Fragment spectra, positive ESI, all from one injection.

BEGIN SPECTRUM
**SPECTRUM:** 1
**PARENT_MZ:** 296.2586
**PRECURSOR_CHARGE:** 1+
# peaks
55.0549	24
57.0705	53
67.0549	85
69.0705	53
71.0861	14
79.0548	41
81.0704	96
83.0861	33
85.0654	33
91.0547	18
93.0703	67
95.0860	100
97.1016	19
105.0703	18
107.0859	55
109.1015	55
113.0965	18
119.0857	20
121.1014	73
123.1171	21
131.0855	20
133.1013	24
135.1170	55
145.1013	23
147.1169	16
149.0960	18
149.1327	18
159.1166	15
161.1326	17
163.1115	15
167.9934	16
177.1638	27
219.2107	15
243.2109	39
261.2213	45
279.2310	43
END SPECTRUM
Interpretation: Ion formula C18H34NO2+; adduct and structure open. Observed at 8.2 min.
Assigned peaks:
  55.0549: C4H7+
  57.0705: C4H9+
  67.0549: C5H7+
  69.0705: C5H9+
  71.0861: C5H11+
  79.0548: C6H7+
  81.0704: C6H9+
  83.0861: C6H11+
  85.0654: C5H9O+
  91.0547: C7H7+
  93.0703: C7H9+
  95.0860: C7H11+
  97.1016: C7H13+
  105.0703: C8H9+
  107.0859: C8H11+
  109.1015: C8H13+
  113.0965: C7H13O+
  119.0857: C9H11+
  121.1014: C9H13+
  123.1171: C9H15+
  131.0855: C10H11+
  133.1013: C10H13+
  135.1170: C10H15+
  145.1013: C11H13+
  147.1169: C11H15+
  149.0960: C10H13O+
  149.1327: C11H17+
  159.1166: C12H15+
  161.1326: C12H17+
  177.1638: C13H21+
  219.2107: C16H27+
  243.2109: C18H27+
  261.2213: C18H29O+

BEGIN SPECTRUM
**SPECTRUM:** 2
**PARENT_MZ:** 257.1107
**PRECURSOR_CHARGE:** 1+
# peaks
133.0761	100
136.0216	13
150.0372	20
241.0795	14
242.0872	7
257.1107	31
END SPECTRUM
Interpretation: Ion formula C15H17N2S+; adduct and structure open. Observed at 8.5 min.
Assigned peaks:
  133.0761: C8H9N2+
  136.0216: C7H6NS+
  150.0372: C8H8NS+
  241.0795: C14H13N2S+
  257.1107: C15H17N2S+ (precursor)

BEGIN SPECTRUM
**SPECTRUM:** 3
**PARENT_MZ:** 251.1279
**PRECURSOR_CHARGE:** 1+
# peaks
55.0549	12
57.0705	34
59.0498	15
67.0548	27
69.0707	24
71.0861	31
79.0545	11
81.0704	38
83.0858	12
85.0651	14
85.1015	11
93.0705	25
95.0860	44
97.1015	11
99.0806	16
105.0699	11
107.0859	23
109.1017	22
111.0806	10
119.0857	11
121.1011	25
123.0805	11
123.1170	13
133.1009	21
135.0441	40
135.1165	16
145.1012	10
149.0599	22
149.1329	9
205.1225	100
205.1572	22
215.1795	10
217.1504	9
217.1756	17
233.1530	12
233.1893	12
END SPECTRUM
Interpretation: C14H19O4+; most likely C14H18O4 as [M+H]+. No structure assigned. Observed at 8.3 min.
Assigned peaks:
  55.0549: C4H7+
  57.0705: C4H9+
  59.0498: C3H7O+
  67.0548: C5H7+
  69.0707: C5H9+
  71.0861: C5H11+
  79.0545: C6H7+
  81.0704: C6H9+
  83.0858: C6H11+
  85.0651: C5H9O+
  85.1015: C6H13+
  93.0705: C7H9+
  95.0860: C7H11+
  97.1015: C7H13+
  99.0806: C6H11O+
  105.0699: C8H9+
  107.0859: C8H11+
  109.1017: C8H13+
  111.0806: C7H11O+
  119.0857: C9H11+
  121.1011: C9H13+
  123.0805: C8H11O+
  123.1170: C9H15+
  133.1009: C10H13+
  135.0441: C8H7O2+
  135.1165: C10H15+
  145.1012: C11H13+
  149.0599: C9H9O2+
  149.1329: C11H17+
  205.1225: C13H17O2+

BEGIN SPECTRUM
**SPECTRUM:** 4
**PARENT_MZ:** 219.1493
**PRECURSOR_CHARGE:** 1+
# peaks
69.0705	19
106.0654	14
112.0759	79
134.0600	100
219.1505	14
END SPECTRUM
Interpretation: C13H19N2O+; most likely C13H18N2O as [M+H]+. No structure assigned. Observed at 8.2 min.
Ranked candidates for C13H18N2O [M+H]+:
  N-methyl-N-phenylpiperidine-1-carboxamide, CN(C(=O)N1CCCCC1)c1ccccc1 16%
  none of these 84%
Assigned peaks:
  69.0705: C5H9+
  106.0654: C7H8N+
  112.0759: C6H10NO+
  134.0600: C8H8NO+
  219.1505: C13H19N2O+ (precursor)

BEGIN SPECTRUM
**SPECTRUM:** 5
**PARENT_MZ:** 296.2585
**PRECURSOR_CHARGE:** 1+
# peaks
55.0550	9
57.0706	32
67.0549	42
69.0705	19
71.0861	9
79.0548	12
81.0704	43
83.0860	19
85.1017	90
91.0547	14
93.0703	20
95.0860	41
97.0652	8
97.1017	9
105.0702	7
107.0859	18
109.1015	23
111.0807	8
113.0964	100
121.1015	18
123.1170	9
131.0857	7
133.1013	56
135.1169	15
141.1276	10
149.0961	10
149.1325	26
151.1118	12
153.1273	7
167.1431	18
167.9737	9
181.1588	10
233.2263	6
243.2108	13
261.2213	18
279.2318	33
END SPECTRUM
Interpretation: Ion formula C18H34NO2+; adduct and structure open. Observed at 8.5 min.
Assigned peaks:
  55.0550: C4H7+
  57.0706: C4H9+
  67.0549: C5H7+
  69.0705: C5H9+
  71.0861: C5H11+
  79.0548: C6H7+
  81.0704: C6H9+
  83.0860: C6H11+
  85.1017: C6H13+
  91.0547: C7H7+
  93.0703: C7H9+
  95.0860: C7H11+
  97.0652: C6H9O+
  97.1017: C7H13+
  105.0702: C8H9+
  107.0859: C8H11+
  109.1015: C8H13+
  111.0807: C7H11O+
  113.0964: C7H13O+
  121.1015: C9H13+
  123.1170: C9H15+
  131.0857: C10H11+
  133.1013: C10H13+
  135.1169: C10H15+
  141.1276: C9H17O+
  149.0961: C10H13O+
  149.1325: C11H17+
  151.1118: C10H15O+
  153.1273: C10H17O+
  167.1431: C11H19O+
  181.1588: C12H21O+
  233.2263: C17H29+
  243.2108: C18H27+
  261.2213: C18H29O+
  279.2318: C18H31O2+

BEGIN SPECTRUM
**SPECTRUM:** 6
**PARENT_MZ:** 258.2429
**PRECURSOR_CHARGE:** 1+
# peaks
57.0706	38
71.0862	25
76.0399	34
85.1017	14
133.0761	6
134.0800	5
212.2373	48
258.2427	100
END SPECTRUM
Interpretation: C15H32NO2+; most likely C15H31NO2 as [M+H]+. No structure assigned. Likely class: Carboxylic acids and derivatives. Observed at 8.4 min.
Assigned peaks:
  57.0706: C4H9+
  71.0862: C5H11+
  76.0399: C2H6NO2+
  85.1017: C6H13+
  212.2373: C14H30N+
  258.2427: C15H32NO2+ (precursor)

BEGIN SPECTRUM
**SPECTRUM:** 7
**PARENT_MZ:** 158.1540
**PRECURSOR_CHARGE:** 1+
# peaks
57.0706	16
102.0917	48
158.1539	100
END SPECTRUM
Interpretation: C9H20NO+; most likely C9H19NO as [M+H]+. No structure assigned. Observed at 8.2 min.
Assigned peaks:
  57.0706: C4H9+
  102.0917: C5H12NO+
  158.1539: C9H20NO+ (precursor)

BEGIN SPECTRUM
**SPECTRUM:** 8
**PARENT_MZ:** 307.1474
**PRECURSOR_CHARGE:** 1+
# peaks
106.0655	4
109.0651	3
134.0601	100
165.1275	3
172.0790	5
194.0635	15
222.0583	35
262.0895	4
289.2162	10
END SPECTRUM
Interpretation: No annotation. Observed at 8.3 min.

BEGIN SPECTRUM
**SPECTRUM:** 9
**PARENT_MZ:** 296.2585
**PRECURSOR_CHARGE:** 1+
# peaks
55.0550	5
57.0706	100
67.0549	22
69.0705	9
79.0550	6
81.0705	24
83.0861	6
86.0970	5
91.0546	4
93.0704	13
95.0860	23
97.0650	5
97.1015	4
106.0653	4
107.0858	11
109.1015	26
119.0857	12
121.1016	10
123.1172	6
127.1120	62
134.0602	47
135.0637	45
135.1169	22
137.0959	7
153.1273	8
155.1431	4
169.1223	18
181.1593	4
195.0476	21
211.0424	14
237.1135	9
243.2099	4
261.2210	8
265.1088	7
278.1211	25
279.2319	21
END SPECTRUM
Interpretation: Ion formula C18H34NO2+; adduct and structure open. Observed at 8.3 min.
Assigned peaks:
  55.0550: C4H7+
  57.0706: C4H9+
  67.0549: C5H7+
  69.0705: C5H9+
  79.0550: C6H7+
  81.0705: C6H9+
  83.0861: C6H11+
  86.0970: C5H12N+
  91.0546: C7H7+
  93.0704: C7H9+
  95.0860: C7H11+
  97.0650: C6H9O+
  107.0858: C8H11+
  109.1015: C8H13+
  119.0857: C9H11+
  121.1016: C9H13+
  123.1172: C9H15+
  127.1120: C8H15O+
  135.1169: C10H15+
  137.0959: C9H13O+
  153.1273: C10H17O+
  169.1223: C10H17O2+
  279.2319: C18H31O2+

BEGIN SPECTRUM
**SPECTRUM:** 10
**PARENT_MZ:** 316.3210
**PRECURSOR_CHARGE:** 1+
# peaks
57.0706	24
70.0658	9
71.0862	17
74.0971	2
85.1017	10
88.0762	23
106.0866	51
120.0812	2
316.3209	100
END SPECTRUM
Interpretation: Ion formula C19H42NO2+; adduct and structure open. Observed at 8.4 min.
Assigned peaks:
  57.0706: C4H9+
  71.0862: C5H11+
  85.1017: C6H13+
  316.3209: C19H42NO2+ (precursor)

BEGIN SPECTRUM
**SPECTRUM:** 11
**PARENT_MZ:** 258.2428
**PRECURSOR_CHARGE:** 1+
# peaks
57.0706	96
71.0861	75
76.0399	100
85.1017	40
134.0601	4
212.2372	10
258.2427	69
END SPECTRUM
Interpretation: C15H32NO2+; most likely C15H31NO2 as [M+H]+. No structure assigned. Likely class: Carboxylic acids and derivatives. Observed at 8.1 min.
Assigned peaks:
  57.0706: C4H9+
  71.0861: C5H11+
  76.0399: C2H6NO2+
  85.1017: C6H13+
  212.2372: C14H30N+
  258.2427: C15H32NO2+ (precursor)

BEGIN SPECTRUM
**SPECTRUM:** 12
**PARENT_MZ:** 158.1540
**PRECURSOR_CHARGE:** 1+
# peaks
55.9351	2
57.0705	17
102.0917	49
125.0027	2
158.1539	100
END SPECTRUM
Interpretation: C9H20NO+; most likely C9H19NO as [M+H]+. No structure assigned. Observed at 8.3 min.
Assigned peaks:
  57.0705: C4H9+
  102.0917: C5H12NO+
  158.1539: C9H20NO+ (precursor)

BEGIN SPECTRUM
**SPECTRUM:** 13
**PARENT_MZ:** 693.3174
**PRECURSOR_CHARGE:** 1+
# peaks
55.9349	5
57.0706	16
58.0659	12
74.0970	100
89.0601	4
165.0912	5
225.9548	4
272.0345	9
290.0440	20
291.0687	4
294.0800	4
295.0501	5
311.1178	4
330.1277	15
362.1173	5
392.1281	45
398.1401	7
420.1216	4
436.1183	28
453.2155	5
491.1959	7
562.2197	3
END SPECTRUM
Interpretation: Not annotated. Observed at 8.2 min.

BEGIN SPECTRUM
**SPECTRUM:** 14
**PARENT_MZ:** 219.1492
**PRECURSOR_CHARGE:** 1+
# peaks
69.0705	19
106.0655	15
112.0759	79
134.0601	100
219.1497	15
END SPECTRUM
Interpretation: C13H19N2O+; most likely C13H18N2O as [M+H]+. No structure assigned. Observed at 8.4 min.
Ranked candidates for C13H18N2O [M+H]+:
  N-methyl-N-phenylpiperidine-1-carboxamide, CN(C(=O)N1CCCCC1)c1ccccc1 16%
  none of these 84%
Assigned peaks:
  69.0705: C5H9+
  106.0655: C7H8N+
  112.0759: C6H10NO+
  134.0601: C8H8NO+
  219.1497: C13H19N2O+ (precursor)

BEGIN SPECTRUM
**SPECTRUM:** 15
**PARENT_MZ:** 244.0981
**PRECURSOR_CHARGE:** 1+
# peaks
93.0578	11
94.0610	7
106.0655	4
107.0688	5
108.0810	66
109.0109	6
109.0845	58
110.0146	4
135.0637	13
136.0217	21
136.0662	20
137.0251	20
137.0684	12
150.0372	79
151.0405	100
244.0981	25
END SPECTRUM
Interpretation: No annotation. Observed at 8.3 min.

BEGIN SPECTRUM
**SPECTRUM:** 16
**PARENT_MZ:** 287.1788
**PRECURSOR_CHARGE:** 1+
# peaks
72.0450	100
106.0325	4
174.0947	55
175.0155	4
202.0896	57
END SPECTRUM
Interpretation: Unknown. Observed at 8.4 min.

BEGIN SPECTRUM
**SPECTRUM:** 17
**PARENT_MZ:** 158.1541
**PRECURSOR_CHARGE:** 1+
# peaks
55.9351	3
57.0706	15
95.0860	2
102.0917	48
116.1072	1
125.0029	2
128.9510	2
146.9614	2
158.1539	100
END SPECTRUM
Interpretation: C9H20NO+; most likely C9H19NO as [M+H]+. No structure assigned. Observed at 8.4 min.
Assigned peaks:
  57.0706: C4H9+
  102.0917: C5H12NO+
  158.1539: C9H20NO+ (precursor)

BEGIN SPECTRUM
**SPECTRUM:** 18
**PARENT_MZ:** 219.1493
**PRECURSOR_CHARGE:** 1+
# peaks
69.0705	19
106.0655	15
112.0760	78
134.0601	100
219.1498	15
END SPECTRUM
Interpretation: C13H19N2O+; most likely C13H18N2O as [M+H]+. No structure assigned. Observed at 8.3 min.
Ranked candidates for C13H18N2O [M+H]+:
  N-methyl-N-phenylpiperidine-1-carboxamide, CN(C(=O)N1CCCCC1)c1ccccc1 16%
  none of these 84%
Assigned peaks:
  69.0705: C5H9+
  106.0655: C7H8N+
  112.0760: C6H10NO+
  134.0601: C8H8NO+
  219.1498: C13H19N2O+ (precursor)

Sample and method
Acquired on: Q Exactive HF
Preparation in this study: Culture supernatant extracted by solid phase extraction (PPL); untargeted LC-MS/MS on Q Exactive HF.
Extract: solid phase extraction (PPL)
Material: culture supernatant
Dataset: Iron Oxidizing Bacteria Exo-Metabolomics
